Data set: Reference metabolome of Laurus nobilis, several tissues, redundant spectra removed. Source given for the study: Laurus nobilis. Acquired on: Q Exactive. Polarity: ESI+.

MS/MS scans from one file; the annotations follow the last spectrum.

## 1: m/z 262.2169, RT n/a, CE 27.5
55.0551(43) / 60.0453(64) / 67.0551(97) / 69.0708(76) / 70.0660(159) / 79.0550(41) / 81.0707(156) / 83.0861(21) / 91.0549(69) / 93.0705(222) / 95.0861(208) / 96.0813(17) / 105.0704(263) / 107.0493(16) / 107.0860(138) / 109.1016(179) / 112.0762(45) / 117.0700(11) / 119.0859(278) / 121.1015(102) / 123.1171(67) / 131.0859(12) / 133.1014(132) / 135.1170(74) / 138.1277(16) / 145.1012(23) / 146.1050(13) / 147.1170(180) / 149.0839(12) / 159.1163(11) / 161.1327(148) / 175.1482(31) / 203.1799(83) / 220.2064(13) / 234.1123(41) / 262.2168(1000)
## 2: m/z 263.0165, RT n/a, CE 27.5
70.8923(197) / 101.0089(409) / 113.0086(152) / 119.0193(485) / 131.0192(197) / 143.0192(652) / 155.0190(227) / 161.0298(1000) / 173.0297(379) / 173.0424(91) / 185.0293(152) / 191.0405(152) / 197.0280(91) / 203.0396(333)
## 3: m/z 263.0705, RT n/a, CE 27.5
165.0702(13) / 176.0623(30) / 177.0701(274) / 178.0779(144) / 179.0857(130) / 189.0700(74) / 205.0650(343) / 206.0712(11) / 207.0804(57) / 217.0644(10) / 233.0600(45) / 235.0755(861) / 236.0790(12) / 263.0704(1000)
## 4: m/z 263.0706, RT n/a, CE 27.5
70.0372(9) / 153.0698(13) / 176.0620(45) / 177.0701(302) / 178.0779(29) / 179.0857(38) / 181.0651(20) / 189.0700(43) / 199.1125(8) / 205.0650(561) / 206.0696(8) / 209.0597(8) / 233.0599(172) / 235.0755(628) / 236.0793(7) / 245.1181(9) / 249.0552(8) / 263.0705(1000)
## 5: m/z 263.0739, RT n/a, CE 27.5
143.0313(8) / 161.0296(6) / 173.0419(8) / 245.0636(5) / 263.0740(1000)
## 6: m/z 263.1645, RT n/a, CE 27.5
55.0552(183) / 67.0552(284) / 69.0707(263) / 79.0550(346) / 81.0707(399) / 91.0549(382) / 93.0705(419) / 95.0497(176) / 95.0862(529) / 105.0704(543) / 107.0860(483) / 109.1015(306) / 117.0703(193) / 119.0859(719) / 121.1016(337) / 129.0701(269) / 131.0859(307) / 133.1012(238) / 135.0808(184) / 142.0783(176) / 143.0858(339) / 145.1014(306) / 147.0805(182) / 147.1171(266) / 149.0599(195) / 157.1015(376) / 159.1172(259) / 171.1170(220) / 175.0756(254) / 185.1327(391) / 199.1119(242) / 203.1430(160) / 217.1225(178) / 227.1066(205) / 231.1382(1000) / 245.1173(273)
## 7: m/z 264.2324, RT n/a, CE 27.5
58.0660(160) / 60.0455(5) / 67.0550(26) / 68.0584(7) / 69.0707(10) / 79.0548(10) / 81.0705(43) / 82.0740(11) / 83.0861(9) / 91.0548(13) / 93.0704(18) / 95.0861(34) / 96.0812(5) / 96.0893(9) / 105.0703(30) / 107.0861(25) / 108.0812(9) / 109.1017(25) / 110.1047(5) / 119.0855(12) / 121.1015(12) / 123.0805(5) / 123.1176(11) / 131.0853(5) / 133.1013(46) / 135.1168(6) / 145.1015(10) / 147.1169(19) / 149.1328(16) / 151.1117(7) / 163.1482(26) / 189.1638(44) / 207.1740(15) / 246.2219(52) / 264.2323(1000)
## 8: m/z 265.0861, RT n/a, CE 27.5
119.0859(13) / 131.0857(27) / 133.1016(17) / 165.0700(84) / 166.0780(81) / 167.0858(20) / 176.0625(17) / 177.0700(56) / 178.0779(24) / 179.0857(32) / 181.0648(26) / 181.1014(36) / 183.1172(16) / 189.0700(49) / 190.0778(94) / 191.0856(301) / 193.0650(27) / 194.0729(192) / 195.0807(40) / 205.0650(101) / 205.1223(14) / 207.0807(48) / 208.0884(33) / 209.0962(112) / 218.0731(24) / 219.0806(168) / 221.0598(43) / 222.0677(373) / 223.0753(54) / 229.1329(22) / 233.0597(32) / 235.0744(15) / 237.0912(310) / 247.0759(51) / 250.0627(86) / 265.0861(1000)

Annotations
1 (262.2169): Composition C17H28NO+; not identified further.
Fragment ions: 55.0551 C4H7+ | 60.0453 C2H6NO+ | 67.0551 C5H7+ (loss of C12H21NO) | 69.0708 C5H9+ (loss of C12H19NO) | 70.0660 C4H8N+ (loss of C13H20O) | 79.0550 C6H7+ (loss of C11H21NO) | 81.0707 C6H9+ (loss of C11H19NO) | 83.0861 C6H11+ (loss of C11H17NO) | 91.0549 C7H7+ (loss of C10H21NO) | 93.0705 C7H9+ (loss of C10H19NO) | 95.0861 C7H11+ (loss of C10H17NO) | 96.0813 C6H10N+ (loss of C11H18O) | 105.0704 C8H9+ (loss of C9H19NO) | 107.0493 C7H7O+ (loss of C10H21N) | 107.0860 C8H11+ (loss of C9H17NO) | 109.1016 C8H13+ (loss of C9H15NO) | 112.0762 C6H10NO+ (loss of C11H18) | 119.0859 C9H11+ (loss of C8H17NO) | 121.1015 C9H13+ (loss of C8H15NO) | 123.1171 C9H15+ (loss of C8H13NO) | 131.0859 C10H11+ (loss of C7H17NO) | 133.1014 C10H13+ (loss of C7H15NO) | 135.1170 C10H15+ (loss of C7H13NO) | 138.1277 C9H16N+ (loss of C8H12O) | 145.1012 C11H13+ (loss of C6H15NO) | 147.1170 C11H15+ (loss of C6H13NO) | 161.1327 C12H17+ (loss of C5H11NO) | 175.1482 C13H19+ (loss of C4H9NO) | 203.1799 C15H23+ (loss of C2H5NO) | 220.2064 C15H26N+ (loss of C2H2O) | 262.2168 C17H28NO+ precursor
2 (263.0165): No confident match or formula.
3 (263.0705): Composition C17H11O3+; not identified further.
Fragment ions: 177.0701 C14H9+ (loss of C3H2O3) | 178.0779 C14H10+• | 179.0857 C14H11+ (loss of C3O3) | 189.0700 C15H9+ (loss of C2H2O3) | 205.0650 C15H9O+ (loss of C2H2O2) | 207.0804 C15H11O+ (loss of C2O2) | 233.0600 C16H9O2+ (loss of CH2O) | 235.0755 C16H11O2+ (loss of CO) | 263.0704 C17H11O3+ precursor
4 (263.0706): Composition C17H11O3+; not identified further.
Fragment ions: 177.0701 C14H9+ (loss of C3H2O3) | 179.0857 C14H11+ (loss of C3O3) | 189.0700 C15H9+ (loss of C2H2O3) | 205.0650 C15H9O+ (loss of C2H2O2) | 233.0599 C16H9O2+ (loss of CH2O) | 235.0755 C16H11O2+ (loss of CO) | 263.0705 C17H11O3+ precursor
5 (263.0739): Composition C8H16NaO8+; not identified further. Confidence 0.98.
Fragment ions: 143.0313 C4H8NaO4+ (loss of C4H8O4) | 173.0419 C5H10NaO5+ (loss of C3H6O3) | 245.0636 C8H14NaO7+ (loss of H2O) | 263.0740 C8H16NaO8+ precursor
6 (263.1645): Composition C16H23O3+; not identified further. Confidence 1.00.
Fragment ions: 55.0552 C4H7+ | 67.0552 C5H7+ (loss of C11H16O3) | 69.0707 C5H9+ (loss of C11H14O3) | 79.0550 C6H7+ (loss of C10H16O3) | 81.0707 C6H9+ (loss of C10H14O3) | 91.0549 C7H7+ (loss of C9H16O3) | 93.0705 C7H9+ (loss of C9H14O3) | 95.0497 C6H7O+ (loss of C10H16O2) | 95.0862 C7H11+ (loss of C9H12O3) | 105.0704 C8H9+ (loss of C8H14O3) | 107.0860 C8H11+ (loss of C8H12O3) | 109.1015 C8H13+ (loss of C8H10O3) | 117.0703 C9H9+ (loss of C7H14O3) | 119.0859 C9H11+ (loss of C7H12O3) | 121.1016 C9H13+ (loss of C7H10O3) | 129.0701 C10H9+ (loss of C6H14O3) | 131.0859 C10H11+ (loss of C6H12O3) | 133.1012 C10H13+ (loss of C6H10O3) | 135.0808 C9H11O+ (loss of C7H12O2) | 142.0783 C11H10+• | 143.0858 C11H11+ (loss of C5H12O3) | 145.1014 C11H13+ (loss of C5H10O3) | 147.0805 C10H11O+ (loss of C6H12O2) | 147.1171 C11H15+ (loss of C5H8O3) | 149.0599 C9H9O2+ (loss of C7H14O) | 157.1015 C12H13+ (loss of C4H10O3) | 159.1172 C12H15+ (loss of C4H8O3) | 171.1170 C13H15+ (loss of C3H8O3) | 175.0756 C11H11O2+ (loss of C5H12O) | 185.1327 C14H17+ (loss of C2H6O3) | 199.1119 C14H15O+ (loss of C2H8O2) | 203.1430 C14H19O+ (loss of C2H4O2) | 217.1225 C14H17O2+ (loss of C2H6O) | 231.1382 C15H19O2+ (loss of CH4O)
7 (264.2324): Composition C17H30NO+; not identified further. Confidence 1.00.
Fragment ions: 58.0660 C3H8N+ | 67.0550 C5H7+ (loss of C12H23NO) | 69.0707 C5H9+ (loss of C12H21NO) | 79.0548 C6H7+ (loss of C11H23NO) | 81.0705 C6H9+ (loss of C11H21NO) | 83.0861 C6H11+ (loss of C11H19NO) | 91.0548 C7H7+ (loss of C10H23NO) | 93.0704 C7H9+ (loss of C10H21NO) | 95.0861 C7H11+ (loss of C10H19NO) | 105.0703 C8H9+ (loss of C9H21NO) | 107.0861 C8H11+ (loss of C9H19NO) | 108.0812 C7H10N+ (loss of C10H20O) | 109.1017 C8H13+ (loss of C9H17NO) | 119.0855 C9H11+ (loss of C8H19NO) | 121.1015 C9H13+ (loss of C8H17NO) | 123.1176 C9H15+ (loss of C8H15NO) | 133.1013 C10H13+ (loss of C7H17NO) | 145.1015 C11H13+ (loss of C6H17NO) | 147.1169 C11H15+ (loss of C6H15NO) | 149.1328 C11H17+ (loss of C6H13NO) | 151.1117 C10H15O+ (loss of C7H15N) | 163.1482 C12H19+ (loss of C5H11NO) | 189.1638 C14H21+ (loss of C3H9NO) | 207.1740 C14H23O+ (loss of C3H7N) | 246.2219 C17H28N+ (loss of H2O) | 264.2323 C17H30NO+ precursor
8 (265.0861): Composition C17H13O3+; not identified further.
Fragment ions: 165.0700 C13H9+ (loss of C4H4O3) | 166.0780 C13H10+• | 167.0858 C13H11+ (loss of C4H2O3) | 177.0700 C14H9+ (loss of C3H4O3) | 179.0857 C14H11+ (loss of C3H2O3) | 181.0648 C13H9O+ (loss of C4H4O2) | 181.1014 C14H13+ (loss of C3O3) | 189.0700 C15H9+ (loss of C2H4O3) | 190.0778 C15H10+• | 191.0856 C15H11+ (loss of C2H2O3) | 193.0650 C14H9O+ (loss of C3H4O2) | 194.0729 C14H10O+• | 195.0807 C14H11O+ (loss of C3H2O2) | 205.0650 C15H9O+ (loss of C2H4O2) | 207.0807 C15H11O+ (loss of C2H2O2) | 209.0962 C15H13O+ (loss of C2O2) | 219.0806 C16H11O+ (loss of CH2O2) | 221.0598 C15H9O2+ (loss of C2H4O) | 222.0677 C15H10O2+• | 223.0753 C15H11O2+ (loss of C2H2O) | 233.0597 C16H9O2+ (loss of CH4O) | 237.0912 C16H13O2+ (loss of CO) | 247.0759 C17H11O2+ (loss of H2O) | 250.0627 C16H10O3+• | 265.0861 C17H13O3+ precursor
